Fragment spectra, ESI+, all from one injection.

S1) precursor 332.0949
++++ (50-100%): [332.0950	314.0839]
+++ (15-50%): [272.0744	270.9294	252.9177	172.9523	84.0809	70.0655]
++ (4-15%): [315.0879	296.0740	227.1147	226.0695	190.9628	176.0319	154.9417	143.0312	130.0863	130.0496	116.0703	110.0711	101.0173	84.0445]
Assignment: Assigned ions: 314.0839 C11H17NNaO8+, 84.0809 C5H10N+, 70.0655 C4H8N+. C11H19NNaO9+; most likely C11H19NO9 as [M+Na]+. No structure assigned. RT = 19 s.
Structure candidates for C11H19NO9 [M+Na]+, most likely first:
25% N-acetylneuraminate, CC(=O)NC1C(O)CC(O)(C(=O)O)OC1C(O)C(O)CO
7% CC(=O)N(O)C1C(O)CC(O)(C(=O)O)OC1CC(O)CO
5% CC(=O)NC(O)(CC(=O)C(=O)O)CC(O)C(O)C(O)CO
5% CC(=O)NC1C(O)CC(O)(C(=O)O)OC(C(O)CO)C1O
58% none of these

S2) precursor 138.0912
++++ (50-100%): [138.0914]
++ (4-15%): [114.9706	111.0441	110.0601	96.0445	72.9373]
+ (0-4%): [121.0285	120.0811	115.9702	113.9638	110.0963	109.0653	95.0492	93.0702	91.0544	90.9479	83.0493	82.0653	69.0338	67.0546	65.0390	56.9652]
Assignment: Composition C8H12NO+; not identified further. RT = 30 s

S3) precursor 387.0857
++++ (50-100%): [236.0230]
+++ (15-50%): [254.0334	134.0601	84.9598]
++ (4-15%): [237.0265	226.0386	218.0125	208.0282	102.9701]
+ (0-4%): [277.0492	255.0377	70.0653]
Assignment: No annotation. RT = 40 s

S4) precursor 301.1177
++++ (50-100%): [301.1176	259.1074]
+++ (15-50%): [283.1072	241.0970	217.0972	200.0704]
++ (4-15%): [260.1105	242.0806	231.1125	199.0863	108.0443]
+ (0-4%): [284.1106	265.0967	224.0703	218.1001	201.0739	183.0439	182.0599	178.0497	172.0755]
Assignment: Main product ions: 259.1074 C14H15N2O3+, 217.0972 C12H13N2O2+, 200.0704 C12H10NO2+. C16H17N2O4+; most likely C16H16N2O4 as [M+H]+. No structure assigned. RT = 133 s.
Structure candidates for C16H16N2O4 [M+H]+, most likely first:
27% CC(=O)Nc1ccc(O)c(-c2cc(NC(C)=O)ccc2O)c1
15% CC(=O)Nc1cc(-c2ccc(O)c(NC(C)=O)c2)ccc1O
5% CC(=O)c1ccc(O)c(-c2cc(C(C)=O)c(N)c(N)c2O)c1
53% none of these

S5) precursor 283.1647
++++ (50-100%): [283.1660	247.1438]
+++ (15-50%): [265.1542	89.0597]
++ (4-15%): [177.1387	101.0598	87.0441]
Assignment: C14H23N2O4+; most likely C14H22N2O4 as [M+H]+. No structure assigned. RT = 146 s

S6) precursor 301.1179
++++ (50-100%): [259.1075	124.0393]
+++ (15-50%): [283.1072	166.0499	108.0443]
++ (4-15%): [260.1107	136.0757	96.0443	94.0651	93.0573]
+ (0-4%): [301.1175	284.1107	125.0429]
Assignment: Fragments: 283.1072 C16H15N2O3+, 259.1075 C14H15N2O3+, 124.0393 C6H6NO2+, 108.0443 C6H6NO+. Composition C16H17N2O4+; not identified further. Class: Benzene and substituted derivatives. RT = 166 s

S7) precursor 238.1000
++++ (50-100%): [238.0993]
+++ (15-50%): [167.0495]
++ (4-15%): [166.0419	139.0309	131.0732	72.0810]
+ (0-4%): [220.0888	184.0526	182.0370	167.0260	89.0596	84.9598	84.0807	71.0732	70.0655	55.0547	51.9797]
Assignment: Main product ions: 167.0260 C9H8ClO+, 166.0419 C9H9ClN+, 139.0309 C8H8Cl+, 72.0810 C4H10N+. Level 2: Radafaxine | C13H18ClNO2 | [M+H-H2O]+ | CC1NC(C)(C)COC1(O)c1cccc(Cl)c1 Alternative with the same formula: hydroxybupropion (CC(NC(C)(C)CO)C(=O)c1cccc(Cl)c1). Compound class: Oxazinanes. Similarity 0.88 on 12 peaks. RT = 168 s

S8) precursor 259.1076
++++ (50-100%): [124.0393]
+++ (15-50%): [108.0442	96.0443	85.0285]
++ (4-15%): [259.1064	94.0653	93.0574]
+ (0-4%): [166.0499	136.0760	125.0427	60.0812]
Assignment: Assigned ions: 124.0393 C6H6NO2+, 85.0285 C4H5O2+. Composition C14H15N2O3+; not identified further. Class: Benzene and substituted derivatives. RT = 168 s

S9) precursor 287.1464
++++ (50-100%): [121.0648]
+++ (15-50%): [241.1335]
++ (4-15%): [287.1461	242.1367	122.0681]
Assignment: C12H24NaO6+; most likely C12H24O6 as [M+Na]+. No structure assigned. Another ion of the same compound would help confirm this. RT = 175 s

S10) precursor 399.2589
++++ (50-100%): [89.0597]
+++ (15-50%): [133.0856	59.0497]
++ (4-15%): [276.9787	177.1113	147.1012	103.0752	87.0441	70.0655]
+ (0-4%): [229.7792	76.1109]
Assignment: C18H39O9+; most likely C18H38O9 as [M+H]+. No structure assigned. RT = 177 s

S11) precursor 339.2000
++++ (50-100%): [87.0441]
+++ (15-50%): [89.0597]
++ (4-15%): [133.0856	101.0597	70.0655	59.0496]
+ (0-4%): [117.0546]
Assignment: Peaks explained: 101.0597 C5H9O2+, 89.0597 C4H9O2+, 87.0441 C4H7O2+. C15H31O8+; most likely C15H30O8 as [M+H]+. No structure assigned. RT = 177 s.
Structure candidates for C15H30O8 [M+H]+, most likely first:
10% COCCOCCOCCOCCOCCOCCC(=O)OC
4% CCOC(=O)COCCOCCOCCOCCOCCOC
86% none of these

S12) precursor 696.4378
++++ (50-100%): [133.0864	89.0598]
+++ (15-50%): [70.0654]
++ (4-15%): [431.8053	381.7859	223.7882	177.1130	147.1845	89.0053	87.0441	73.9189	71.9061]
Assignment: Main product ions: 133.0864 C6H13O3+, 89.0598 C4H9O2+, 87.0441 C4H7O2+. Composition C30H66NO16+; not identified further. RT = 192 s

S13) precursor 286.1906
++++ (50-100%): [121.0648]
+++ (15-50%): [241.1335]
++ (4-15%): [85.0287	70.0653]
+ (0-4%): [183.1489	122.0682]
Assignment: Best structure, with high confidence: Mepyramine, COc1ccc(CN(CCN(C)C)c2ccccn2)cc1 (C17H23N3O, [M+H]+). Class: Phenol ethers. RT = 209 s.
Structure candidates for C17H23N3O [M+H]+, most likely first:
100% Mepyramine, COc1ccc(CN(CCN(C)C)c2ccccn2)cc1
0% none of these

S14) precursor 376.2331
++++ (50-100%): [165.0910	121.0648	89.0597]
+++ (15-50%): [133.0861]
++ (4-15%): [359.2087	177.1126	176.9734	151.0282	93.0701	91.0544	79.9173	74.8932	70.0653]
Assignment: Fragments: 165.0910 C10H13O2+, 133.0861 C6H13O3+, 121.0648 C8H9O+, 89.0597 C4H9O2+. Composition C18H34NO7+; not identified further. Class: Phenol ethers. RT = 236 s

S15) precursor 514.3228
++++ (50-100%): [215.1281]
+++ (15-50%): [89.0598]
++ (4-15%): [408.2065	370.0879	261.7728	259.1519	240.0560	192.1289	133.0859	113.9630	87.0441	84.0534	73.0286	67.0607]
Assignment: C23H48NO11+; most likely C23H44O11 as [M+NH4]+. No structure assigned. RT = 239 s

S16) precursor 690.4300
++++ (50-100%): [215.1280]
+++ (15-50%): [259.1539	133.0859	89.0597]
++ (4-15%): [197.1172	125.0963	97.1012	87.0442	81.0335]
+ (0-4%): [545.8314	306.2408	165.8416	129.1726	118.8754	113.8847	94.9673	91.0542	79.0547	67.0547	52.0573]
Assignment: Fragment formulas: 259.1539 C13H23O5+, 215.1280 C11H19O4+, 133.0859 C6H13O3+, 89.0597 C4H9O2+. C31H64NO15+; most likely C31H60O15 as [M+NH4]+. No structure assigned. RT = 250 s.
Structure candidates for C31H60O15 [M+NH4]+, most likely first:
20% O=C(O)CCCCCCCC(=O)OCCOCCOCCOCCOCCOCCOCCOCCOCCOCCOCCO (in silico)
80% none of these

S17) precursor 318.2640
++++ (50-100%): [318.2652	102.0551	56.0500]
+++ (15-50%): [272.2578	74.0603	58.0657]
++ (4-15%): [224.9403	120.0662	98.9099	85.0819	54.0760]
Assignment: Peaks explained: 102.0551 C4H8NO2+, 56.0500 C3H6N+. C17H36NO4+; most likely C17H35NO4 as [M+H]+. No structure assigned. Class: Carboxylic acids and derivatives. RT = 259 s

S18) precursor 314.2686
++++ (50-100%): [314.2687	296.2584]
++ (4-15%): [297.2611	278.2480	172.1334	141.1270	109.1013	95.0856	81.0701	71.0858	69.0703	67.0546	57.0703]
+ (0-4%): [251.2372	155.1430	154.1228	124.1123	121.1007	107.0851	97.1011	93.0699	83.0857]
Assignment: Main product ions: 296.2584 C18H34NO2+, 278.2480 C18H32NO+, 95.0856 C7H11+, 81.0701 C6H9+, 71.0858 C5H11+, 67.0546 C5H7+. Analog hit: 2-hydroxypentadecanal oxime | CCCCCCCCCCCCCC(O)C=NO | [M+H]+ | delta +56.0262 | +C3H4O. (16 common, 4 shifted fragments) Likely C18H35NO3, observed as [M+H]+. The formula is firmer than the structure. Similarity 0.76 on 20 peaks. RT = 278 s

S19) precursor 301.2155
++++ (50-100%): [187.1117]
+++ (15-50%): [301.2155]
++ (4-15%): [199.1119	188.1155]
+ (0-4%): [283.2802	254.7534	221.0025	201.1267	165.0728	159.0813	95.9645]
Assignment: Assigned ions: 199.1119 C14H15O+, 187.1117 C13H15O+. C20H29O2+; most likely C20H28O2 as [M+H]+. No structure assigned. Class: Prenol lipids. RT = 370 s.
Structure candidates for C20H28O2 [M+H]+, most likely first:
21% Spruceanol, C=Cc1c(C)c(O)cc2c1CCC1C2(C)CCC(O)C1(C)C
13% CCc1c(C)ccc2c1C(=O)CC1C2(C)CCC(O)C1(C)C
4% Sugikurojin A, CC(C)c1cc2c(cc1O)C1(C)CCCC(C)(CO)C1C=C2
3% 7-oxodehydroabietinol, CC(C)c1ccc2c(c1)C(=O)CC1C(C)(CO)CCCC21C
59% none of these

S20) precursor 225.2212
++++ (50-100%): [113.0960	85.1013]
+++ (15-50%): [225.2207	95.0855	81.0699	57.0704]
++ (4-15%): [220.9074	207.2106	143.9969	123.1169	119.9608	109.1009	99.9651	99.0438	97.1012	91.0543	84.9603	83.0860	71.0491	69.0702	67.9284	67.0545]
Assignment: Fragments: 113.0960 C7H13O+, 85.1013 C6H13+. Composition C15H29O+; not identified further. RT = 386 s

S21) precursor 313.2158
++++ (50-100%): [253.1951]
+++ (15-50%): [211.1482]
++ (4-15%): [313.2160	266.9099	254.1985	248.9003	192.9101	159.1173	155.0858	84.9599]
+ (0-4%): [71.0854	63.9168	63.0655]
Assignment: Main product ions: 253.1951 C19H25+, 211.1482 C16H19+, 155.0858 C12H11+. Composition C21H29O2+; not identified further. RT = 399 s

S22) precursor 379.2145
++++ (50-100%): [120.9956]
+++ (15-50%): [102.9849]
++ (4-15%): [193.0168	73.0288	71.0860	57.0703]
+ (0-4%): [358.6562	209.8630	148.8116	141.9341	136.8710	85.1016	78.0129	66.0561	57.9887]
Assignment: Assigned ions: 193.0168 C6H9O5S+, 120.9956 C3H5O3S+, 102.9849 C3H3O2S+. C18H35O6S+; most likely C18H34O6S as [M+H]+. No structure assigned. RT = 420 s.
Structure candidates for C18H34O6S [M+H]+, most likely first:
22% CCCCCCCCCCCCOC(=O)CCS(=O)(=O)CCC(=O)O (in silico)
78% none of these

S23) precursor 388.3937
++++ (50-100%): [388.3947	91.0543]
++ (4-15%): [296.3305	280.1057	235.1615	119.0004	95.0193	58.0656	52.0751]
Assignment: Fragments: 296.3305 C20H42N+, 91.0543 C7H7+, 58.0656 C3H8N+. N-Benzyldimethylstearyl ammonium, CCCCCCCCCCCCCCCCCC[N+](C)(C)Cc1ccccc1 or a close isomer (C27H50N, [M]+). Class: Benzene and substituted derivatives. RT = 535 s.
Structure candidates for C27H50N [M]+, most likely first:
47% N-Benzyldimethylstearyl ammonium, CCCCCCCCCCCCCCCCCC[N+](C)(C)Cc1ccccc1
53% none of these

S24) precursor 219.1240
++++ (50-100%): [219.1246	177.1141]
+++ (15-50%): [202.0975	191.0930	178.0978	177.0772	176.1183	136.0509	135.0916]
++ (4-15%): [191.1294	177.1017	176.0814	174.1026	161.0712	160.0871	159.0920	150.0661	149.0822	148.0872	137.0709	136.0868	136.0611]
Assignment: Assigned ions: 202.0975 C11H12N3O+, 178.0978 C9H12N3O+, 177.0772 C8H9N4O+, 176.1183 C10H14N3+, 136.0509 C6H6N3O+, 135.0916 C8H11N2+. Tentative composition C11H15N4O+. RT = 705 s

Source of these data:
Organism: Homo sapiens
Mass spectrometer: Q Exactive
This injection: material: saliva; extract: 80% methanol; time: 19:00 h
Data set: SEED - Saliva Dataset
Tags: saliva, human, SEED
